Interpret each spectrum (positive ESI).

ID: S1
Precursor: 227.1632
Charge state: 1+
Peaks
(209.154,25) C13H21O2+ (H2O lost)
(203.938,15)
(181.951,18)
(177.055,19)
(167.070,62)
(163.940,31)
(151.112,26) C10H15O+ (C3H8O2 lost)
(133.101,13) C10H13+ (C3H10O3 lost)
(125.096,100)
(125.061,13)
(123.080,33)
(119.086,12) C9H11+
(109.101,16) C8H13+
(107.085,16) C8H11+
(99.044,25) C5H7O2+
(85.065,12) C5H9O+
(71.049,13) C4H7O+
(69.034,20) C4H5O+
END
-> Ion C13H23O3+, likely [M+H]+ of C13H22O3; structure open. (p = 0.98). RT 92 s.

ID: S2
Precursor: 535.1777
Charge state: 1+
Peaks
(535.180,49) C24H32NaO12+ (precursor)
(517.242,6)
(355.118,16) C11H24NaO11+
(325.107,9)
(305.689,5)
(249.996,7)
(205.050,7) C11H9O4+
(203.053,100) C6H12NaO6+
(185.084,18)
(167.072,5)
(166.980,4)
(153.055,4) C8H9O3+
(137.060,33) C8H9O2+
(127.040,5) C6H7O3+
(86.097,4)
(84.081,8)
(70.066,8)
END
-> Ion C24H32NaO12+, likely [M+Na]+ of C24H32O12; structure open. (p = 0.96). RT 95 s.
Chance of each structure for C24H32O12 [M+Na]+: COc1cc(C(OC2OC(CO)C(O)C(O)C2O)C(CO)c2cc(OC)c(O)c(OC)c2)ccc1O (in silico) (0.14); none of these (0.86)

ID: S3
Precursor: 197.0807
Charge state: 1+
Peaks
(197.081,15) C10H13O4+ (precursor)
(180.074,5)
(179.070,38) C10H11O3+ (H2O lost)
(174.985,4)
(152.042,12)
(151.075,4) C9H11O2+ (CH2O2 lost)
(151.039,100) C8H7O3+ (C2H6O lost)
(149.060,6) C9H9O2+ (CH4O2 lost)
(140.047,6)
(137.060,3)
(126.063,3)
(125.060,35) C7H9O2+ (C3H4O2 lost)
(121.065,7) C8H9O+ (C2H4O3 lost)
(95.049,3)
(93.070,3)
(79.054,2)
(73.029,32) C3H5O2+
(55.018,3)
END
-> The ion is C10H13O4+. (p = 1.00). RT 97 s.

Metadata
Source: Homo sapiens
Instrument: Q Exactive
Preparation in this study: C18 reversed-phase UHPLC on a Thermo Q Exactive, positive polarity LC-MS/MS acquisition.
Method: C18 RP-UHPLC, positive mode, Q Exactive
Material: feces
Project: ONR HumanStudy
